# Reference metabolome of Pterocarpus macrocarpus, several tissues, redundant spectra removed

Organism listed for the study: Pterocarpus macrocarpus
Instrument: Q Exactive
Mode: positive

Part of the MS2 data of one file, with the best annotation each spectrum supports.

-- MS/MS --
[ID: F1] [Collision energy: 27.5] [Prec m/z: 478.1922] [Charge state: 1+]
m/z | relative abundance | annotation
107.050 | 261 | C7H7O+
123.044 | 556 | C7H7O2+
133.065 | 299 | C9H9O+
147.044 | 499 | C9H7O2+
161.060 | 249 | C10H9O2+
165.055 | 245 | C9H9O3+
173.060 | 194 | C11H9O2+
177.055 | 380 | C10H9O3+
221.081 | 315 | C12H13O4+
281.102 | 1000 | C14H17O6+
-> Composition C20H32NO12+; not identified further. Estimated probability 0.98.

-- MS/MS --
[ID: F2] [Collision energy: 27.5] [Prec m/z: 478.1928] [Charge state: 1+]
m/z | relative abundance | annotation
70.066 | 236 | 
119.049 | 237 | C8H7O+
123.044 | 499 | C7H7O2+
133.065 | 255 | C9H9O+
147.044 | 867 | C9H7O2+
161.060 | 1000 | C10H9O2+
177.055 | 363 | C10H9O3+
245.082 | 249 | C14H13O4+
263.092 | 313 | 
281.102 | 390 | C14H17O6+
-> Composition C20H32NO12+; not identified further. Estimated probability 0.98.

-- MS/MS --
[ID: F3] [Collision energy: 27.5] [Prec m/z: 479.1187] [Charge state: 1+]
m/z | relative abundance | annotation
228.042 | 32 | 
274.047 | 57 | 
301.034 | 143 | C15H9O7+
302.042 | 531 | C15H10O7+•
317.066 | 1000 | C16H13O7+
-> Composition C22H23O12+; not identified further. Likely class: Flavonoids. Estimated probability 1.00.

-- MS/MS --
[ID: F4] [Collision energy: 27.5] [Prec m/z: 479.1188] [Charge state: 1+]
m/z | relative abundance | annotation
274.047 | 51 | 
301.034 | 128 | C15H9O7+
302.042 | 510 | C15H10O7+•
317.066 | 1000 | C16H13O7+
-> Composition C22H23O12+; not identified further. Estimated probability 1.00.

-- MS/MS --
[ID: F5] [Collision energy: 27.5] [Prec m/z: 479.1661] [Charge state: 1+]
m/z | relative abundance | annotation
81.034 | 187 | C5H5O+
106.029 | 548 | C6H4NO+
124.040 | 755 | C6H6NO2+
135.044 | 182 | C8H7O2+
139.039 | 229 | C7H7O3+
166.086 | 852 | C9H12NO2+
212.092 | 1000 | C10H14NO4+
268.082 | 186 | C12H14NO6+
433.161 | 209 | C21H25N2O8+ loss of CH2O2
479.166 | 520 | C22H27N2O10+ precursor
-> Level 4: C22H26N2O10 | [M+H]+.

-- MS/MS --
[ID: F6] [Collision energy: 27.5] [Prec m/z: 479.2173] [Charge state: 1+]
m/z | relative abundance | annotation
56.050 | 772 | C3H6N+
61.012 | 483 | C2H5S+
74.061 | 1000 | C3H8NO+
86.097 | 337 | C5H12N+
104.053 | 810 | C4H10NS+
201.070 | 271 | 
215.139 | 394 | C10H19N2O3+
233.150 | 822 | C10H21N2O4+
247.075 | 481 | C9H15N2O4S+
348.123 | 267 | C13H22N3O6S+
-> Likely formula C19H34N4O8S ([M+H]+, ion C19H35N4O8S+). Estimated probability 1.00.
Structure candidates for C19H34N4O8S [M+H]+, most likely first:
  CSCCC(N)C(=O)NC(CC(=O)O)C(=O)NC(C(=O)NC(CC(C)C)C(=O)O)C(C)O (in silico) (0.13)
  CCC(C)C(NC(=O)C(NC(=O)C(CC(=O)O)NC(=O)C(N)CCSC)C(C)O)C(=O)O (in silico) (0.04)
  none of these (0.83)

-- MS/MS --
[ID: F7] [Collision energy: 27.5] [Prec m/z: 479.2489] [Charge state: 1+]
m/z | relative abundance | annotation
81.071 | 304 | C6H9+
85.029 | 318 | C4H5O2+
93.070 | 218 | C7H9+
95.086 | 480 | C7H11+
107.086 | 312 | C8H11+
121.101 | 451 | C9H13+
177.164 | 1000 | C13H21+
195.175 | 439 | C13H23O+
231.196 | 330 | C13H27O3+
317.065 | 341 | 
-> Likely formula C22H38O11 ([M+H]+, ion C22H39O11+). Estimated probability 0.92.

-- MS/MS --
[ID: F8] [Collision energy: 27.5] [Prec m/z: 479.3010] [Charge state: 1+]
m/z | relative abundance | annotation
67.055 | 986 | C5H7+
69.034 | 678 | C4H5O+
79.055 | 818 | C6H7+
81.071 | 1000 | C6H9+
91.055 | 749 | C7H7+
93.070 | 695 | C7H9+
95.086 | 736 | C7H11+
105.070 | 781 | C8H9+
461.290 | 704 | C27H41O6+ loss of H2O
479.300 | 800 | C27H43O7+ precursor
-> Composition C27H43O7+; not identified further. Estimated probability 0.93.

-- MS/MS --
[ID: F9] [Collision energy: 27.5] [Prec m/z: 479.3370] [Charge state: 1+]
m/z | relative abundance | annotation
69.071 | 86 | C5H9+
81.071 | 194 | C6H9+
95.086 | 140 | C7H11+
181.050 | 106 | C9H9O4+
195.065 | 198 | C10H11O4+
209.081 | 106 | C11H13O4+
223.097 | 111 | C12H15O4+
237.112 | 125 | C13H17O4+
461.327 | 1000 | C28H45O5+ loss of H2O
479.338 | 101 | C28H47O6+ precursor
-> Composition C28H47O6+; not identified further. Estimated probability 0.97.

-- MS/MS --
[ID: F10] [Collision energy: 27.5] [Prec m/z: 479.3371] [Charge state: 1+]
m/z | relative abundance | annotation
67.055 | 133 | C5H7+
69.071 | 136 | C5H9+
81.071 | 277 | C6H9+
95.086 | 208 | C7H11+
195.066 | 253 | C10H11O4+
209.081 | 123 | C11H13O4+
223.097 | 177 | C12H15O4+
237.112 | 163 | C13H17O4+
461.327 | 1000 | C28H45O5+ loss of H2O
479.339 | 315 | C28H47O6+ precursor
-> Composition C28H47O6+; not identified further. Estimated probability 0.97.

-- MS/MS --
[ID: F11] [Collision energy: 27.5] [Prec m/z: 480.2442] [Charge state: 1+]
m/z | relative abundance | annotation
79.055 | 85 | C6H7+
81.071 | 76 | C6H9+
93.070 | 146 | C7H9+
95.086 | 163 | C7H11+
107.086 | 119 | C8H11+
135.117 | 227 | C10H15+
145.101 | 129 | C11H13+
163.112 | 355 | C11H15O+
227.128 | 492 | C12H19O4+
283.154 | 1000 | C15H23O5+
-> Likely formula C21H34O11 ([M+NH4]+, ion C21H38NO11+). Estimated probability 0.98.

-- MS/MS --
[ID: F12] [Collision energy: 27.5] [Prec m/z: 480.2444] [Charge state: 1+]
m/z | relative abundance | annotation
81.071 | 86 | C6H9+
93.070 | 166 | C7H9+
95.086 | 175 | C7H11+
107.086 | 124 | C8H11+
121.101 | 86 | C9H13+
135.117 | 229 | C10H15+
145.101 | 128 | C11H13+
163.112 | 351 | C11H15O+
227.128 | 483 | C12H19O4+
283.154 | 1000 | C15H23O5+
-> Likely formula C21H34O11 ([M+NH4]+, ion C21H38NO11+). Estimated probability 0.98.
